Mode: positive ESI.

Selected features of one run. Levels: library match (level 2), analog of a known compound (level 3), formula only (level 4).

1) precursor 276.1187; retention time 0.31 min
strong (>30%): 276.1191 [C10H18N3O6+ precursor] 148.0606 [C5H10NO4+ (loss of C5H8N2O2)] 130.0866 [C6H12NO2+ (loss of C4H6N2O4)] 130.0502 [C5H8NO3+ (loss of C5H10N2O3)] 84.0809 [C5H10N+ (loss of C5H8N2O6)] 84.0445 [C4H6NO+ (loss of C6H12N2O5)]
medium (5-30%): 231.1340 223.1441 213.1235 160.1332 [C8H18NO2+ (loss of C2N2O4)] 129.1026 [C6H13N2O+ (loss of C4H5NO5)] 102.0551 [C4H8NO2+ (loss of C6H10N2O4)] 72.0811 [C4H10N+] 70.0654 [C4H8N+]
Interpretation: The ion is C10H18N3O6+. Likely class: Carboxylic acids and derivatives. Estimated probability 1.00.

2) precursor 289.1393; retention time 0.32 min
strong (>30%): 289.1393 [C12H21N2O6+ precursor]
medium (5-30%): 271.1288 [C12H19N2O5+ (loss of H2O)] 253.1183 [C12H17N2O4+ (loss of 2 H2O)] 235.1078 [C12H15N2O3+ (loss of 3 H2O)] 217.0972 [C12H13N2O2+ (loss of H8O4)] 189.1026 [C11H13N2O+ (loss of CH8O5)] 187.1081 [C8H15N2O3+ (loss of C4H6O3)] 175.0869 [C10H11N2O+ (loss of C2H10O5)] 143.1182 [C7H15N2O+ (loss of C5H6O5)] 129.1025 [C6H13N2O+ (loss of C6H8O5)] 100.0757 [C5H10NO+ (loss of C7H11NO5)] 84.0809 [C5H10N+] 72.0810 [C4H10N+] 70.0654 [C4H8N+]
Interpretation: C12H21N2O6+; most likely C12H20N2O6 as [M+H]+. No structure assigned. Likely class: Diazines. Estimated probability 0.97.
Possible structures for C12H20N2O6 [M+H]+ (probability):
  4-[6-(2,3,4-trihydroxybutyl)pyrazin-2-yl]butane-1,2,3-triol, OCC(O)C(O)Cc1cncc(CC(O)C(O)CO)n1: 0.09
  4-[5-(2,3,4-trihydroxybutyl)pyrazin-2-yl]butane-1,2,3-triol, OCC(O)C(O)Cc1cnc(CC(O)C(O)CO)cn1 (in silico): 0.08
  1-[5-(3,4-dihydroxybutyl)pyrazin-2-yl]butane-1,2,3,4-tetrol, OCC(O)CCc1cnc(C(O)C(O)C(O)CO)cn1: 0.04
  none of these: 0.79

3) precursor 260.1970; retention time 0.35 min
strong (>30%): 86.0965 [C5H12N+ (loss of C7H14N2O3)] 84.0809 [C5H10N+ (loss of C7H16N2O3)]
medium (5-30%): 260.1969 [C12H26N3O3+ precursor] 243.1704 [C12H23N2O3+ (loss of NH3)] 215.1390 [C10H19N2O3+ (loss of C2H7N)] 148.0607 147.1130 [C6H15N2O2+ (loss of C6H11NO)] 147.0767 [C5H11N2O3+ (loss of C7H15N)] 143.1182 [C7H15N2O+ (loss of C5H11NO2)] 130.0866 [C6H12NO2+ (loss of C6H14N2O)] 130.0502 [C5H8NO3+ (loss of C7H18N2)] 129.1025 [C6H13N2O+ (loss of C6H13NO2)] 85.0285 [C4H5O2+ (loss of C8H21N3O)] 72.0811 [C4H10N+ (loss of C8H16N2O3)]
Interpretation: C12H26N3O3+; most likely C12H25N3O3 as [M+H]+. No structure assigned. Likely class: Carboxylic acids and derivatives. Estimated probability 0.96.
Possible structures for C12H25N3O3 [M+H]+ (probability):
  isoleucyl-lysine, CCC(C)C(N)C(=O)NC(CCCCN)C(=O)O: 0.17
  leucyllysine, CC(C)CC(N)C(=O)NC(CCCCN)C(=O)O: 0.10
  H-Lys-Leu-OH, CC(C)CC(NC(=O)C(N)CCCCN)C(=O)O: 0.04
  Lysyl-Isoleucine, CCC(C)C(NC(=O)C(N)CCCCN)C(=O)O: 0.04
  none of these: 0.65

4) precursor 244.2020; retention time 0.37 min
strong (>30%): 244.2021 [C12H26N3O2+ precursor] 114.0915 [C6H12NO+ (loss of C6H14N2O)] 100.0757 [C5H10NO+ (loss of C7H16N2O)]
medium (5-30%): 228.1345 200.1287 199.1447 [C10H19N2O2+ (loss of C2H7N)] 198.1242 183.1131 181.1338 [C10H17N2O+ (loss of C2H9NO)] 129.1025 [C6H13N2O+ (loss of C6H13NO)] 86.0965 [C5H12N+ (loss of C7H14N2O2)] 84.0809 [C5H10N+ (loss of C7H16N2O2)] 72.0811 [C4H10N+ (loss of C8H16N2O2)] 70.0655 [C4H8N+ (loss of C8H18N2O2)]
Interpretation: The ion is C12H26N3O2+. Likely class: Carboxylic acids and derivatives. Estimated probability 1.00.

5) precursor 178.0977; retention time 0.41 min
strong (>30%): 178.0977 [C9H12N3O+ precursor]
medium (5-30%): 161.0710 [C9H9N2O+ (loss of NH3)] 137.0713 [C7H9N2O+ (loss of C2H3N)] 136.0873 [C7H10N3+ (loss of C2H2O)] 120.0446 [C7H6NO+ (loss of C2H6N2)] 119.0606 [C7H7N2+ (loss of C2H5NO)]
weak (<5%): 162.0742 160.0756 86.0965 70.0654 [C4H8N+ (loss of C5H4N2O)]
Interpretation: The ion is C9H12N3O+. Estimated probability 1.00.

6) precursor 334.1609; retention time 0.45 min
strong (>30%): 217.0820 [C8H13N2O5+ (loss of C5H11NO2)] 201.1239 [C9H17N2O3+ (loss of C4H7NO4)] 189.0874 [C7H13N2O4+ (loss of C6H11NO3)] 187.1445 [C9H19N2O2+ (loss of C4H5NO5)] 173.1287 [C8H17N2O2+ (loss of C5H7NO5)] 171.0766 [C7H11N2O3+ (loss of C6H13NO4)] 130.0866 [C6H12NO2+] 86.0965 [C5H12N+] 84.0809 [C5H10N+] 74.0603 [C3H8NO+] 72.0811 [C4H10N+]
medium (5-30%): 126.0553 [C6H8NO2+] 118.0864 [C5H12NO2+] 60.0448 [C2H6NO+]
Interpretation: C13H24N3O7+; most likely C13H23N3O7 as [M+H]+. No structure assigned. Estimated probability 0.98.

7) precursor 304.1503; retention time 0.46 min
strong (>30%): 159.0765 [C6H11N2O3+ (loss of C6H11NO3)] 157.1337 [C8H17N2O+ (loss of C4H5NO5)] 143.1182 [C7H15N2O+ (loss of C5H7NO5)] 118.0864 [C5H12NO2+ (loss of C7H10N2O4)] 110.0715 [C5H8N3+ (loss of C7H14O6)] 86.0965 [C5H12N+] 84.0809 [C5H10N+] 72.0811 [C4H10N+]
medium (5-30%): 187.0718 [C7H11N2O4+ (loss of C5H11NO2)] 173.1287 [C8H17N2O2+ (loss of C4H5NO4)] 141.0662 [C6H9N2O2+ (loss of C6H13NO4)] 129.1025 [C6H13N2O+ (loss of C6H9NO5)] 84.0445 [C4H6NO+] 70.0655 [C4H8N+]
Interpretation: C12H22N3O6+; most likely C12H21N3O6 as [M+H]+. No structure assigned. Estimated probability 0.95.
Possible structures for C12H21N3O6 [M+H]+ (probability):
  Gly-Ile-Asp, CCC(C)C(NC(=O)CN)C(=O)NC(CC(=O)O)C(=O)O: 0.09
  Gly-Leu-Asp, CC(C)CC(NC(=O)CN)C(=O)NC(CC(=O)O)C(=O)O: 0.04
  none of these: 0.87

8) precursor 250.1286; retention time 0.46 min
strong (>30%): 126.0553 [C6H8NO2+ (loss of C4H12O4)] 84.0445 [C4H6NO+ (loss of C6H14O5)]
medium (5-30%): 204.0870 [C8H14NO5+ (loss of C2H6O)] 186.0765 [C8H12NO4+ (loss of C2H8O2)] 168.0657 [C8H10NO3+ (loss of C2H10O3)] 144.0658 [C6H10NO3+ (loss of C4H10O3)] 138.0554 [C7H8NO2+ (loss of C3H12O4)] 127.0585 98.0601 [C5H8NO+ (loss of C5H12O5)] 96.0444 [C5H6NO+ (loss of C5H14O5)] 60.0449 [C2H6NO+ (loss of C8H14O5)]
Interpretation: The ion is C10H20NO6+. Likely class: Organooxygen compounds. Estimated probability 1.00.

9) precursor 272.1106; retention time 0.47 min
strong (>30%): 272.1107 [C10H19NNaO6+ precursor] 70.0654 [C4H8N+]
medium (5-30%): 215.1391 173.0923 155.0816 130.0866 [C6H12NO2+ (loss of C4H7NaO4)] 129.1025 127.0868 127.0392 [C6H7O3+ (loss of C4H12NNaO3)] 116.0708 [C5H10NO2+ (loss of C5H9NaO4)] 86.0965 [C5H12N+ (loss of C5H7NaO6)] 84.0809 [C5H10N+ (loss of C5H9NaO6)] 72.0811 [C4H10N+]
weak (<5%): 175.1193
Interpretation: The ion is C10H19NNaO6+. Another ion of the same compound would help confirm this. Estimated probability 0.92.

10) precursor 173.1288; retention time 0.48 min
strong (>30%): 131.1182 [C6H15N2O+ (loss of C2H2O)] 114.0915 [C6H12NO+ (loss of C2H5NO)]
medium (5-30%): 173.1288 [C8H17N2O2+ precursor] 156.1384 115.0948 113.1075 [C6H13N2+ (loss of C2H4O2)] 86.0965 [C5H12N+ (loss of C3H5NO2)] 72.0810 [C4H10N+ (loss of C4H7NO2)]
Interpretation: The ion is C8H17N2O2+. Likely class: Carboxylic acids and derivatives. May be an in-source fragment. Estimated probability 1.00.

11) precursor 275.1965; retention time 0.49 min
strong (>30%): 275.1966 [C13H27N2O4+ precursor] 84.0809 [C5H10N+ (loss of C8H17NO4)]
medium (5-30%): 257.1859 [C13H25N2O3+ (loss of H2O)] 239.1754 [C13H23N2O2+ (loss of 2 H2O)] 205.1550 [C9H21N2O3+ (loss of C4H6O)] 187.1445 [C9H19N2O2+ (loss of C4H8O2)] 173.1287 169.1337 [C9H17N2O+ (loss of C4H10O3)] 142.1229 [C8H16NO+ (loss of C5H11NO3)] 130.0866 [C6H12NO2+ (loss of C7H15NO2)] 124.1123 [C8H14N+ (loss of C5H13NO4)] 86.0965 [C5H12N+ (loss of C8H15NO4)]
weak (<5%): 72.0811 70.0654
Interpretation: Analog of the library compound (CC(=O)NC(CCCCNC(C)CO)C(=O)O); mass difference +28.0313, +C2H4. So [M+H]+ of C13H26N2O4. The link is tentative.

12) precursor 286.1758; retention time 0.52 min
strong (>30%): 215.1392 [C10H19N2O3+ (loss of C3H5NO)] 141.1026 [C7H13N2O+ (loss of C6H11NO3)] 70.0654 [C4H8N+]
medium (5-30%): 286.1761 [C13H24N3O4+ precursor] 216.1428 187.1082 [C8H15N2O3+ (loss of C5H9NO)] 173.0923 169.0973 [C8H13N2O2+ (loss of C5H11NO2)] 129.1026 [C6H13N2O+ (loss of C7H11NO3)] 86.0965 84.0809 [C5H10N+] 72.0810 [C4H10N+]
weak (<5%): 171.1492 71.0688
Interpretation: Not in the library, but it fragments like alanylprolyllysine (CC(N)C(=O)N1CCCC1C(=O)NC(CCCCN)C(=O)O) offset by -29.0265 = -CH3N. Formula C13H23N3O4, [M+H]+. The link is tentative.

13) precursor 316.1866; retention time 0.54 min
strong (>30%): 215.1392 [C10H19N2O3+ (loss of C4H7NO2)] 203.1032 [C8H15N2O4+ (loss of C6H11NO)] 200.1398 [C9H18N3O2+ (loss of C5H8O3)] 148.0607 [C5H10NO4+ (loss of C9H16N2O)] 143.1182 [C7H15N2O+ (loss of C7H11NO4)] 86.0965 [C5H12N+] 70.0655 [C4H8N+]
medium (5-30%): 316.1868 [C14H26N3O5+ precursor] 183.1132 [C9H15N2O2+ (loss of C5H11NO3)] 171.1129 [C8H15N2O2+ (loss of C6H11NO3)] 130.0503 [C5H8NO3+ (loss of C9H18N2O2)] 100.0757 [C5H10NO+] 84.0809 [C5H10N+] 72.0811 [C4H10N+]
Interpretation: C14H26N3O5+; most likely C14H25N3O5 as [M+H]+. No structure assigned. Estimated probability 0.94.

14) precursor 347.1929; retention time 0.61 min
strong (>30%): 216.0981 [C8H14N3O4+ (loss of C6H13NO2)] 201.1238 [C9H17N2O3+ (loss of C5H10N2O3)] 105.0660 [C3H9N2O2+] 86.0965 [C5H12N+] 60.0448 [C2H6NO+]
medium (5-30%): 229.1187 [C10H17N2O4+ (loss of C4H10N2O2)] 188.1033 [C7H14N3O3+ (loss of C7H13NO3)] 181.0611 [C8H9N2O3+ (loss of C6H18N2O3)] 171.0764 [C7H11N2O3+ (loss of C7H16N2O3)] 143.0817 [C6H11N2O2+] 129.0661 [C5H9N2O2+] 120.0657 [C4H10NO3+] 74.0603 [C3H8NO+] 70.0654 [C4H8N+]
Interpretation: C14H27N4O6+; most likely C14H26N4O6 as [M+H]+. No structure assigned. Estimated probability 0.96.

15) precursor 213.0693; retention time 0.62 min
strong (>30%): 213.0695 [C9H13N2O2S+ precursor] 133.0764 [C8H9N2+ (loss of CH4O2S)]
medium (5-30%): 185.1037 134.0842 [C8H10N2+•] 134.0796 106.0653 [C7H8N+ (loss of C2H5NO2S)]
Interpretation: The ion is C9H13N2O2S+. Estimated probability 0.98.

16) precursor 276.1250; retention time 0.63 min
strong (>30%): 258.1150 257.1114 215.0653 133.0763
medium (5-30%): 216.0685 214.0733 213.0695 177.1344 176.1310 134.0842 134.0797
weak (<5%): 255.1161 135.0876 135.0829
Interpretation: Not annotated.

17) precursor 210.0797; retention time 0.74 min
strong (>30%): 126.0222 [C2H8NO3S+ (loss of C5H8O)]
medium (5-30%): 85.0649 [C5H9O+ (loss of C2H7NO3S)] 57.0704 [C4H9+ (loss of C3H7NO4S)]
weak (<5%): 148.1123
Interpretation: C7H16NO4S+; most likely C7H15NO4S as [M+H]+. No structure assigned. Likely class: Fatty Acyls. Estimated probability 0.98.

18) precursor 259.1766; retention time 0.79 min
strong (>30%): 259.1766 [C11H23N4O3+ precursor] 158.0813 [C7H12NO3+ (loss of C4H11N3)] 132.1023 [C6H14NO2+ (loss of C5H9N3O)] 86.0965 [C5H12N+ (loss of C6H11N3O3)]
medium (5-30%): 242.1499 [C11H20N3O3+ (loss of NH3)] 200.1287 [C10H18NO3+ (loss of CH5N3)] 189.1238 [C8H17N2O3+ (loss of C3H6N2)] 175.1193 [C6H15N4O2+ (loss of C5H8O)] 158.0922 [C6H12N3O2+ (loss of C5H11NO)] 143.1182 [C7H15N2O+ (loss of C4H8N2O2)] 129.0661 [C5H9N2O2+ (loss of C6H14N2O)] 116.0708 [C5H10NO2+ (loss of C6H13N3O)] 101.0711 [C4H9N2O+ (loss of C7H14N2O2)] 70.0655 [C4H8N+ (loss of C7H15N3O3)]
Interpretation: C11H23N4O3+; most likely C11H22N4O3 as [M+H]+. No structure assigned. Likely class: Carboxylic acids and derivatives. Estimated probability 0.92.

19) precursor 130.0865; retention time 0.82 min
strong (>30%): 130.0866 [C6H12NO2+ precursor] 84.0809 [C5H10N+ (loss of CH2O2)] 84.0445 [C4H6NO+ (loss of C2H6O)]
medium (5-30%): 125.9612 113.9639 107.9505 97.0076 89.9399 88.9526 87.0041 86.0965 [C5H12N+ (loss of CO2)] 78.9972 72.9374 60.0560
Interpretation: The ion is C6H12NO2+. Estimated probability 0.99.

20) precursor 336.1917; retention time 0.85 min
strong (>30%): 336.1919 [C17H26N3O4+ precursor] 287.0074 159.1128 [C7H15N2O2+ (loss of C10H11NO2)] 130.0866 [C6H12NO2+] 84.0809 [C5H10N+]
medium (5-30%): 315.0020 271.0125 268.9969 253.0019 187.1082 [C8H15N2O3+ (loss of C9H11NO)] 150.0585 120.0811 [C8H10N+] 102.0915 [C5H12NO+] 72.0810 [C4H10N+]
Interpretation: The ion is C17H26N3O4+. Estimated probability 0.94.

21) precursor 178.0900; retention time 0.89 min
strong (>30%): 104.0529 [C4H10NS+ (loss of C3H6O2)] 56.0500 [C3H6N+ (loss of C4H10O2S)]
medium (5-30%): 178.0895 [C7H16NO2S+ precursor] 174.9853 161.0632 [C7H13O2S+ (loss of NH3)] 131.9746 130.0868 [C6H12NO2+ (loss of CH4S)] 130.0504 105.0563 102.0552 [C4H8NO2+ (loss of C3H8S)] 88.0216 84.0446 61.0111 [C2H5S+ (loss of C5H11NO2)]
weak (<5%): 120.0811
Interpretation: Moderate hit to Methionine ethyl ester, CCOC(=O)C(N)CCSC; C7H15NO2S as [M+H]+. The formula is firmer than the structure. (Organic acids and derivatives > Carboxylic acids and derivatives)

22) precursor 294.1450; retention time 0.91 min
strong (>30%): 276.1344 [C14H18N3O3+ (loss of H2O)] 182.1292 [C9H16N3O+ (loss of C5H4O3)] 166.0865 [C9H12NO2+ (loss of C5H8N2O2)] 120.0810 [C8H10N+ (loss of C6H10N2O4)] 83.0605 [C4H7N2+]
medium (5-30%): 277.1183 [C14H17N2O4+ (loss of NH3)] 231.1129 [C13H15N2O2+ (loss of CH5NO2)] 191.1181 [C11H15N2O+ (loss of C3H5NO3)] 130.0869 [C6H12NO2+ (loss of C8H8N2O2)] 129.1025 [C6H13N2O+ (loss of C8H7NO3)] 114.0665 [C4H8N3O+ (loss of C10H12O3)] 84.0809 [C5H10N+] 84.0445 [C4H6NO+] 70.0655 [C4H8N+]
Interpretation: The ion is C14H20N3O4+. Likely class: Carboxylic acids and derivatives. Estimated probability 1.00.

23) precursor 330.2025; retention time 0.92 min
strong (>30%): 217.1184 [C9H17N2O4+ (loss of C6H11NO)] 86.0965 [C5H12N+] 70.0655 [C4H8N+]
medium (5-30%): 330.2027 [C15H28N3O5+ precursor] 313.1213 271.0750 211.1445 [C11H19N2O2+ (loss of C4H9NO3)] 200.1034 [C8H14N3O3+ (loss of C7H14O2)] 183.1495 [C10H19N2O+ (loss of C5H9NO4)] 183.0769 [C8H11N2O3+ (loss of C7H17NO2)] 132.1021 [C6H14NO2+ (loss of C9H14N2O3)] 89.0710 [C3H9N2O+] 84.0809 [C5H10N+] 72.0811 [C4H10N+]
Interpretation: C15H28N3O5+; most likely C15H27N3O5 as [M+H]+. No structure assigned. Estimated probability 0.96.
Possible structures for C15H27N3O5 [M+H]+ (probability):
  Ile-Pro-Thr, CCC(C)C(N)C(=O)N1CCCC1C(=O)NC(C(=O)O)C(C)O: 0.09
  Leu-Pro-Thr, CC(C)CC(N)C(=O)N1CCCC1C(=O)NC(C(=O)O)C(C)O: 0.06
  none of these: 0.85

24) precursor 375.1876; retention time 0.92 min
strong (>30%): 245.0770 [C9H13N2O6+ (loss of C6H14N2O)] 244.0930 [C9H14N3O5+ (loss of C6H13NO2)] 226.0821 [C9H12N3O4+ (loss of C6H15NO3)] 217.0818 [C8H13N2O5+ (loss of C7H14N2O2)] 216.0979 [C8H14N3O4+ (loss of C7H13NO3)] 199.0717 [C8H11N2O4+ (loss of C7H16N2O3)] 181.0611 [C8H9N2O3+ (loss of C7H18N2O4)] 132.1023 [C6H14NO2+] 102.0550 [C4H8NO2+] 87.0553 [C3H7N2O+] 86.0965 [C5H12N+] 84.0445 [C4H6NO+]
medium (5-30%): 157.0612 [C6H9N2O3+] 72.0811 [C4H10N+]
Interpretation: C15H27N4O7+; most likely C15H26N4O7 as [M+H]+. No structure assigned. Estimated probability 0.98.
Possible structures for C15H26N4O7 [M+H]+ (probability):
  Asn-Glu-Ile, CCC(C)C(NC(=O)C(CCC(=O)O)NC(=O)C(N)CC(N)=O)C(=O)O: 0.09
  Asn-Glu-Leu, CC(C)CC(NC(=O)C(CCC(=O)O)NC(=O)C(N)CC(N)=O)C(=O)O: 0.06
  none of these: 0.85

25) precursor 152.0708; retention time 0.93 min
strong (>30%): 152.0708 [C8H10NO2+ precursor] 110.0602 [C6H8NO+ (loss of C2H2O)]
medium (5-30%): 130.0172 129.0199 128.0195 111.0636 100.0245
weak (<5%): 111.0442 [C6H7O2+ (loss of C2H3N)] 102.0220 101.0252
Interpretation: [M+H]+ of C8H9NO2: Acetaminophen, CC(=O)Nc1ccc(O)cc1. Likely class: Phenols. Estimated probability 0.93.
Possible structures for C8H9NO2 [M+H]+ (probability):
  Acetaminophen, CC(=O)Nc1ccc(O)cc1: 0.93
  none of these: 0.07

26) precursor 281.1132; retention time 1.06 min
strong (>30%): 200.0713 [C12H10NO2+ (loss of CH7NO3)] 166.0864 [C9H12NO2+ (loss of C4H5NO3)] 120.0811 [C8H10N+ (loss of C5H7NO5)] 88.0394 [C3H6NO2+ (loss of C10H11NO3)]
medium (5-30%): 238.0718 [C11H12NO5+ (loss of C2H5N)] 236.1284 235.1082 [C12H15N2O3+ (loss of CH2O2)] 221.0914 [C11H13N2O3+ (loss of C2H4O2)] 175.0870 [C10H11N2O+ (loss of C3H6O4)] 142.0502 [C6H8NO3+ (loss of C7H9NO2)] 136.0762 [C8H10NO+ (loss of C5H7NO4)] 121.0843 86.0966 [C5H12N+ (loss of C8H5NO5)] 84.0809 [C5H10N+ (loss of C8H7NO5)]
Interpretation: [M+H]+ of C13H16N2O5: Asp-Phe, NC(CC(=O)O)C(=O)NC(Cc1ccccc1)C(=O)O, or an isomer much like it. Likely class: Carboxylic acids and derivatives. Estimated probability 1.00.
Possible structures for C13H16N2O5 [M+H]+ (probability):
  Asp-Phe, NC(CC(=O)O)C(=O)NC(Cc1ccccc1)C(=O)O: 1.00
  none of these: 0.00

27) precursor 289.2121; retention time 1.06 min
strong (>30%): 289.2122 [C14H29N2O4+ precursor] 130.0867 [C6H12NO2+ (loss of C8H17NO2)] 84.0809 [C5H10N+] 74.0603 [C3H8NO+]
medium (5-30%): 261.0548 205.1550 [C9H21N2O3+ (loss of C5H8O)] 189.1238 [C8H17N2O3+ (loss of C6H12O)] 187.1445 [C9H19N2O2+ (loss of C5H10O2)] 159.0765 [C6H11N2O3+ (loss of C8H18O)] 143.1182 [C7H15N2O+ (loss of C7H14O3)] 142.1229 [C8H16NO+ (loss of C6H13NO3)] 132.1022 [C6H14NO2+ (loss of C8H15NO2)] 131.0819 [C5H11N2O2+ (loss of C9H18O2)] 86.0965 [C5H12N+]
Interpretation: C14H29N2O4+; most likely C14H28N2O4 as [M+H]+. No structure assigned. Likely class: Carboxylic acids and derivatives. Estimated probability 0.83.

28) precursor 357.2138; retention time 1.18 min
strong (>30%): 209.0924 [C10H13N2O3+ (loss of C6H16N2O2)] 187.1080 181.0975 [C9H13N2O2+ (loss of C7H16N2O3)] 132.1022 [C6H14NO2+] 86.0965 [C5H12N+] 70.0655 [C4H8N+]
medium (5-30%): 245.1136 208.1080 129.1025 [C6H13N2O+] 120.0810 114.0916 84.0808 [C5H10N+] 84.0446 [C4H6NO+] 72.0811 [C4H10N+]
Interpretation: Level 3: related to the [M+H]+ ion of PyroGlu-Pro-Lys, NCCCCC(NC(=O)C1CCCN1C(=O)C1CCC(=O)N1)C(=O)O, with +H2 (+2.0157 Da). Formula C16H28N4O5, [M+H]+. The scaffold is a hypothesis.

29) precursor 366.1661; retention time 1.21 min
strong (>30%): 142.0502 [C6H8NO3+] 120.0810 [C8H10N+] 114.0552 [C5H8NO2+]
medium (5-30%): 366.1661 [C17H24N3O6+ precursor] 320.1608 [C16H22N3O4+ (loss of CH2O2)] 303.1342 [C16H19N2O4+ (loss of CH5NO2)] 249.1596 [C14H21N2O2+ (loss of C3H3NO4)] 230.0808 [C13H12NO3+ (loss of C4H12N2O3)] 166.0615 [C7H8N3O2+] 159.1130 [C7H15N2O2+] 136.0761 [C8H10NO+] 110.0715 [C5H8N3+] 86.0965 [C5H12N+] 84.0445 [C4H6NO+]
Interpretation: C17H24N3O6+; most likely C17H23N3O6 as [M+H]+. No structure assigned. Estimated probability 0.86.

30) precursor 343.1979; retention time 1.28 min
strong (>30%): 309.1444 86.0966 [C5H12N+] 70.0654 [C4H8N+]
medium (5-30%): 326.1713 [C15H24N3O5+ (loss of NH3)] 285.0903 267.1341 [C13H19N2O4+ (loss of C2H8N2O)] 229.1546 [C11H21N2O3+ (loss of C4H6N2O2)] 212.1030 [C9H14N3O3+ (loss of C6H13NO2)] 195.0773 [C9H11N2O3+ (loss of C6H16N2O2)] 185.0925 [C8H13N2O3+ (loss of C7H14N2O2)] 173.0925 [C7H13N2O3+ (loss of C8H14N2O2)] 155.0818 [C7H11N2O2+ (loss of C8H16N2O3)] 91.8883 72.0811 [C4H10N+]
Interpretation: C15H27N4O5+; most likely C15H26N4O5 as [M+H]+. No structure assigned. Likely class: Carboxylic acids and derivatives. Estimated probability 0.95.
Possible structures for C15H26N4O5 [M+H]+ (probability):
  Asn-Ile-Pro, CCC(C)C(NC(=O)C(N)CC(N)=O)C(=O)N1CCCC1C(=O)O: 0.12
  Asn-Leu-Pro, CC(C)CC(NC(=O)C(N)CC(N)=O)C(=O)N1CCCC1C(=O)O: 0.05
  none of these: 0.83

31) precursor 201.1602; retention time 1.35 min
strong (>30%): 201.1605 [C10H21N2O2+ precursor] 145.1338 [C7H17N2O+ (loss of C3H4O)] 142.1229 [C8H16NO+ (loss of C2H5NO)] 131.9746 128.1072 [C7H14NO+ (loss of C3H7NO)] 113.9637 86.0965 [C5H12N+ (loss of C5H9NO2)]
medium (5-30%): 159.9691 159.1493 [C8H19N2O+ (loss of C2H2O)] 149.9849 132.9699 128.9510 124.0758 [C7H10NO+ (loss of C3H11NO)] 70.0654 [C4H8N+ (loss of C6H13NO2)]
Interpretation: C10H21N2O2+; most likely C10H20N2O2 as [M+H]+. No structure assigned. Likely class: Carboxylic acids and derivatives. Estimated probability 0.93.
Possible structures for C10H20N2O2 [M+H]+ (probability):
  CCC(=O)NCCCCCNC(C)=O (in silico): 0.15
  none of these: 0.85

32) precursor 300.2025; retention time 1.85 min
strong (>30%): 283.1753 [C12H27O7+ (loss of NH3)] 133.0862 [C6H13O3+ (loss of C6H17NO4)] 89.0598 [C4H9O2+]
medium (5-30%): 289.1088 184.0430 177.1124 149.0710 116.0708 90.0631 86.0966 84.0809 84.0446 72.0810 70.0655
Interpretation: The ion is C12H30NO7+. Likely class: Organooxygen compounds. Estimated probability 1.00.

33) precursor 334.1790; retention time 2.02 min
strong (>30%): 188.0710 157.1337 [C8H17N2O+ (loss of C6H11NO3S)] 86.0966 [C5H12N+] 70.0655 [C4H8N+]
medium (5-30%): 316.1299 270.1242 187.1084 [C8H15N2O3+ (loss of C6H13NOS)] 185.1290 [C9H17N2O2+ (loss of C5H11NO2S)] 150.0585 [C5H12NO2S+ (loss of C9H16N2O2)] 130.0656 [C9H8N+] 129.1024 [C6H13N2O+] 120.0811 [C8H10N+] 84.0445 [C4H6NO+] 72.0811 [C4H10N+]
Interpretation: C14H28N3O4S+; most likely C14H27N3O4S as [M+H]+. No structure assigned. Estimated probability 0.99.
Possible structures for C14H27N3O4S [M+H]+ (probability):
  Ala-Ile-Met, CCC(C)C(NC(=O)C(C)N)C(=O)NC(CCSC)C(=O)O: 0.30
  Ala-Leu-Met, CSCCC(NC(=O)C(CC(C)C)NC(=O)C(C)N)C(=O)O: 0.08
  none of these: 0.62
